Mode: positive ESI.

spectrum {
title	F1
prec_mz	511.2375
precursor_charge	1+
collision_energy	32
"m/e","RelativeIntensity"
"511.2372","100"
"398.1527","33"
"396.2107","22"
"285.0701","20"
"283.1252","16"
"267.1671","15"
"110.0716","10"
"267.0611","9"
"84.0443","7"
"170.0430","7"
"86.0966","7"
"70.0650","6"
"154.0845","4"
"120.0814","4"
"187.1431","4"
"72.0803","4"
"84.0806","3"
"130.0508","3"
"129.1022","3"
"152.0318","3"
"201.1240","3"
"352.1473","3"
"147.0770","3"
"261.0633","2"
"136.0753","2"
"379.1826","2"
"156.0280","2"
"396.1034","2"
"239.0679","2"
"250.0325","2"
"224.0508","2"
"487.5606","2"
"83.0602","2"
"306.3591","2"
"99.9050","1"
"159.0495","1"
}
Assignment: Ion C21H36N4NaO9+, likely [M+Na]+ of C21H36N4O9; structure open. Confidence 0.99. tR 462 s.
Peak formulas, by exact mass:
70.0650 = C4H8N+
72.0803 = C4H10N+
83.0602 = C4H7N2+
84.0443 = C4H6NO+
84.0806 = C5H10N+
86.0966 = C5H12N+
110.0716 = C5H8N3+
120.0814 = C8H10N+
129.1022 = C6H13N2O+
130.0508 = C5H8NO3+
136.0753 = C8H10NO+
147.0770 = C5H11N2O3+
152.0318 = C5H7NNaO3+
154.0845 = C6H13NNaO2+
170.0430 = C5H9NNaO4+
201.1240 = C9H17N2O3+
224.0508 = C5H10N3O7+
250.0325 = C9H9NNaO6+
267.0611 = C11H11N2O6+
283.1252 = C8H19N4O7+
285.0701 = C9H14N2NaO7+
352.1473 = C14H23N3NaO6+
379.1826 = C14H27N4O8+
396.2107 = C17H31N3NaO6+
398.1527 = C15H25N3NaO8+
511.2372 = precursor

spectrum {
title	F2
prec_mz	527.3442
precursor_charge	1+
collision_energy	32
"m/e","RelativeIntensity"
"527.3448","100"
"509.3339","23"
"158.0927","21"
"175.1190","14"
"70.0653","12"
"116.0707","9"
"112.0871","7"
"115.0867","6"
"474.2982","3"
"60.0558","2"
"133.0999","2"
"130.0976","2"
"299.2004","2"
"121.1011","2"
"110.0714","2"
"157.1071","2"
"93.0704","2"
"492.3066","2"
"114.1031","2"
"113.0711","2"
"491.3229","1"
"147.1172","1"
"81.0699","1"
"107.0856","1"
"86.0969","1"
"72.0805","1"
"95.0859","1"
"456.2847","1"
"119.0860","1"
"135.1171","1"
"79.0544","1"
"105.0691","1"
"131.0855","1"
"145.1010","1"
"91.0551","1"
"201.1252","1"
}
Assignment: Ion C26H47N4O7+, likely [M+H]+ of C26H46N4O7; structure open. Confidence 0.96. tR 465 s.
Peak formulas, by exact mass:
70.0653 = C4H8N+
72.0805 = C4H10N+
79.0544 = C6H7+
81.0699 = C6H9+
86.0969 = C5H12N+
93.0704 = C7H9+
95.0859 = C7H11+
105.0691 = C8H9+
107.0856 = C8H11+
110.0714 = C5H8N3+
112.0871 = C5H10N3+
113.0711 = C5H9N2O+
114.1031 = C5H12N3+
115.0867 = C5H11N2O+
116.0707 = C5H10NO2+
119.0860 = C9H11+
121.1011 = C9H13+
130.0976 = C5H12N3O+
131.0855 = C10H11+
135.1171 = C10H15+
145.1010 = C11H13+
147.1172 = C11H15+
158.0927 = C6H12N3O2+
175.1190 = C6H15N4O2+
456.2847 = C26H38N3O4+ loss of H9NO3
474.2982 = C26H40N3O5+ loss of 2 H2O + NH3
491.3229 = C26H43N4O5+ loss of 2 H2O
492.3066 = C26H42N3O6+ loss of H2O + NH3
509.3339 = C26H45N4O6+ loss of H2O
527.3448 = precursor

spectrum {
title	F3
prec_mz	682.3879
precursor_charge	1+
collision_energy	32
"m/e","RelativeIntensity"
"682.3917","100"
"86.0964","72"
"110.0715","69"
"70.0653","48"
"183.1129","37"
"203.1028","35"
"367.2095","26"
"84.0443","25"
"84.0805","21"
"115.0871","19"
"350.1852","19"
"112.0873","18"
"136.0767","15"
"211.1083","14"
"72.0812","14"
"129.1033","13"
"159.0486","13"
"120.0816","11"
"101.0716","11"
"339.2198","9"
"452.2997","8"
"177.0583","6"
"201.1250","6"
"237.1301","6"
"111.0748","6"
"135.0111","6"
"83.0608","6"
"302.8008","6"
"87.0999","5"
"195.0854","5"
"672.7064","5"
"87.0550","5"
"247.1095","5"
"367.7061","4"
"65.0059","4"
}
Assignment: Ion C30H52N9O9+, likely [M+H]+ of C30H51N9O9; structure open. Confidence 0.94. tR 468 s.
Peak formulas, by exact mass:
70.0653 = C4H8N+
72.0812 = C4H10N+
83.0608 = C4H7N2+
84.0443 = C4H6NO+
84.0805 = C5H10N+
86.0964 = C5H12N+
87.0550 = C3H7N2O+
101.0716 = C4H9N2O+
110.0715 = C5H8N3+
112.0873 = C5H10N3+
115.0871 = C5H11N2O+
120.0816 = C8H10N+
129.1033 = C6H13N2O+
136.0767 = C8H10NO+
183.1129 = C9H15N2O2+
203.1028 = C8H15N2O4+
211.1083 = C10H15N2O3+
237.1301 = C6H17N6O4+
339.2198 = C22H29NO2+•
367.2095 = C16H27N6O4+
682.3917 = precursor
Chance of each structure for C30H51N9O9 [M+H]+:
CCC(C)C(NC(=O)C(CCCNC(=N)N)NC(=O)C(NC(=O)C1CCC(=O)N1)C(C)C)C(=O)N1CCCC1C(=O)NC(CO)C(=O)O (in silico): 0.13
none of these: 0.87

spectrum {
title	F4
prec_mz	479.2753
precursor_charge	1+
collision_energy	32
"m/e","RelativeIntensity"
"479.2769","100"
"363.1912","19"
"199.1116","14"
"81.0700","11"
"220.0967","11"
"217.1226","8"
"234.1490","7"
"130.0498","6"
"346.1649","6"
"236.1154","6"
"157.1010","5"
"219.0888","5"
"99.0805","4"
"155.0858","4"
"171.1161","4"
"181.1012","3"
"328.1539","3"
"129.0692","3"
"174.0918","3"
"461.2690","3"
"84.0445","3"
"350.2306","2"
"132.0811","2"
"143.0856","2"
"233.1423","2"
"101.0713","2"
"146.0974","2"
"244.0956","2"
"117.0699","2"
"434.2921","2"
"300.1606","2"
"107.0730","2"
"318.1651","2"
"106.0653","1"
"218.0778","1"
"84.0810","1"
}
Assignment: Formula C25H38N2O7 ([M+H]+), rings plus double bonds: 8. No structure assigned. tR 473 s.
Peak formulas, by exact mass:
81.0700 = C6H9+
84.0445 = C4H6NO+
84.0810 = C5H10N+
99.0805 = C6H11O+
101.0713 = C4H9N2O+
106.0653 = C7H8N+
117.0699 = C9H9+
129.0692 = C10H9+
130.0498 = C5H8NO3+
132.0811 = C9H10N+
143.0856 = C11H11+
146.0974 = C10H12N+
155.0858 = C12H11+
157.1010 = C12H13+
171.1161 = C13H15+
174.0918 = C11H12NO+
181.1012 = C14H13+
199.1116 = C14H15O+
217.1226 = C14H17O2+
219.0888 = C12H13NO3+•
220.0967 = C12H14NO3+
234.1490 = C14H20NO2+
236.1154 = C12H16N2O3+•
300.1606 = C18H22NO3+
346.1649 = C19H24NO5+
363.1912 = C19H27N2O5+
479.2769 = precursor

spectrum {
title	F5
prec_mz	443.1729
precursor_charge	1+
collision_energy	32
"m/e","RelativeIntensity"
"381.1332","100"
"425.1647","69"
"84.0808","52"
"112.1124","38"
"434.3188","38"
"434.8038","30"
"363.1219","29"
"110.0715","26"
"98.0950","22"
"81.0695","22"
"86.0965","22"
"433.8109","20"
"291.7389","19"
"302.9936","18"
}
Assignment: Formula C23H19FN8O ([M+H]+), rings plus double bonds: 18. No structure assigned. tR 474 s.
Peak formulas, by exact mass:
81.0695 = C6H9+
84.0808 = C5H10N+
86.0965 = C5H12N+
363.1219 = C21H13N7+•
381.1332 = C21H15N7O+•
425.1647 = C23H18FN8+ loss of H2O

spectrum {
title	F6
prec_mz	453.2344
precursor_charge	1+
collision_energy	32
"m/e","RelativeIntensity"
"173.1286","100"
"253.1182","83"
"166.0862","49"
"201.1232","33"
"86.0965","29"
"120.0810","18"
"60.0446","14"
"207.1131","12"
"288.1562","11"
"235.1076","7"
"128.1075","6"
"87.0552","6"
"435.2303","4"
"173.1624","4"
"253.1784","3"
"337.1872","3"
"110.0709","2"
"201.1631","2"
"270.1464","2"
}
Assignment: Ion C21H33N4O7+, likely [M+H]+ of C21H32N4O7; structure open. Confidence 1.00. tR 480 s.
Peak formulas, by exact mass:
60.0446 = C2H6NO+
86.0965 = C5H12N+
87.0552 = C3H7N2O+
120.0810 = C8H10N+
128.1075 = C7H14NO+
166.0862 = C9H12NO2+
173.1286 = C8H17N2O2+
201.1232 = C9H17N2O3+
207.1131 = C11H15N2O2+
235.1076 = C12H15N2O3+
253.1182 = C12H17N2O4+
288.1562 = C12H22N3O5+
Chance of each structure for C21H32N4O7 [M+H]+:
CCC(C)C(NC(=O)C(N)CO)C(=O)NC(CO)C(=O)NC(Cc1ccccc1)C(=O)O (in silico): 0.15
CC(C)CC(NC(=O)C(N)CO)C(=O)NC(CO)C(=O)NC(Cc1ccccc1)C(=O)O (in silico): 0.03
none of these: 0.82

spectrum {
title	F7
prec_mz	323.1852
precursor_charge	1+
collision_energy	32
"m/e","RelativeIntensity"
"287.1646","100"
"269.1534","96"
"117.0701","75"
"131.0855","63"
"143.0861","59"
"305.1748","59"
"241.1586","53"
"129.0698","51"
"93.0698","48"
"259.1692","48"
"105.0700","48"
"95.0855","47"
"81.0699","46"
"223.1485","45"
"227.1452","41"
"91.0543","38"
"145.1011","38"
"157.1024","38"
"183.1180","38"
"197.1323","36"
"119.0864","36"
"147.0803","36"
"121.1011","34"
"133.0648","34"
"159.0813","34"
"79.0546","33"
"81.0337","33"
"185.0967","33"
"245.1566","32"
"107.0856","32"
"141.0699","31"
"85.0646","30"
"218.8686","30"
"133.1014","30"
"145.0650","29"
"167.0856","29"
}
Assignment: Composition C18H27O5+; not identified further. Confidence 0.99. tR 485 s.
Peak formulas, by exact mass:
79.0546 = C6H7+
81.0337 = C5H5O+
81.0699 = C6H9+
85.0646 = C5H9O+
91.0543 = C7H7+
93.0698 = C7H9+
95.0855 = C7H11+
105.0700 = C8H9+
107.0856 = C8H11+
117.0701 = C9H9+
119.0864 = C9H11+
121.1011 = C9H13+
129.0698 = C10H9+
131.0855 = C10H11+
133.0648 = C9H9O+
133.1014 = C10H13+
141.0699 = C11H9+
143.0861 = C11H11+
145.0650 = C10H9O+
145.1011 = C11H13+
147.0803 = C10H11O+
159.0813 = C11H11O+
167.0856 = C13H11+
197.1323 = C15H17+
223.1485 = C17H19+
241.1586 = C17H21O+ loss of CH6O4
259.1692 = C17H23O2+ loss of CH2O2 + H2O
269.1534 = C18H21O2+ loss of 3 H2O
287.1646 = C18H23O3+ loss of 2 H2O
305.1748 = C18H25O4+ loss of H2O

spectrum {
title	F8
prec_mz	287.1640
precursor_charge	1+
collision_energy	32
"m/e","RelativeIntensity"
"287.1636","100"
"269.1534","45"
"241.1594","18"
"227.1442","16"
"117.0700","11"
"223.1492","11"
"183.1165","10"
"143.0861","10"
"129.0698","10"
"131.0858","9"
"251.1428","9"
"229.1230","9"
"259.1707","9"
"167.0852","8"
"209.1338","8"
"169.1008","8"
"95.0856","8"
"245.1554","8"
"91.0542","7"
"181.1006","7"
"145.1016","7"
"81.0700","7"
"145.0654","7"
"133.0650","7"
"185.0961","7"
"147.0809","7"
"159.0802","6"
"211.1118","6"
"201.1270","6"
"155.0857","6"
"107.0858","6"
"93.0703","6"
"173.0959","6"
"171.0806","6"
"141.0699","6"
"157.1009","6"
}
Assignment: Composition C18H23O3+; not identified further. Confidence 1.00. Possibly an in-source product of F7. tR 485 s.
Peak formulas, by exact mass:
81.0700 = C6H9+
91.0542 = C7H7+
93.0703 = C7H9+
95.0856 = C7H11+
107.0858 = C8H11+
117.0700 = C9H9+
129.0698 = C10H9+
131.0858 = C10H11+
133.0650 = C9H9O+
141.0699 = C11H9+
143.0861 = C11H11+
145.0654 = C10H9O+
145.1016 = C11H13+
147.0809 = C10H11O+
155.0857 = C12H11+
157.1009 = C12H13+
159.0802 = C11H11O+
167.0852 = C13H11+
169.1008 = C13H13+
171.0806 = C12H11O+
173.0959 = C12H13O+
181.1006 = C14H13+
183.1165 = C14H15+
185.0961 = C13H13O+
201.1270 = C14H17O+ loss of C4H6O2
211.1118 = C15H15O+ loss of C3H8O2
223.1492 = C17H19+ loss of CH2O2 + H2O
229.1230 = C15H17O2+ loss of C3H6O
241.1594 = C17H21O+ loss of CH2O2
251.1428 = C18H19O+ loss of 2 H2O
269.1534 = C18H21O2+ loss of H2O
287.1636 = precursor

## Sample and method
Organism or sample type: Homo sapiens
Mass spectrometer: Thermo Q Exactive HF-X Orbitrap
Study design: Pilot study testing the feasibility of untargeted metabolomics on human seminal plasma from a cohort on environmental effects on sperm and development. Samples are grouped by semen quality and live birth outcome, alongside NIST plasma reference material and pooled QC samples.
Birth outcome: Not-live birth
Material: seminal plasma
Clinical group: normal semen quality
Sample: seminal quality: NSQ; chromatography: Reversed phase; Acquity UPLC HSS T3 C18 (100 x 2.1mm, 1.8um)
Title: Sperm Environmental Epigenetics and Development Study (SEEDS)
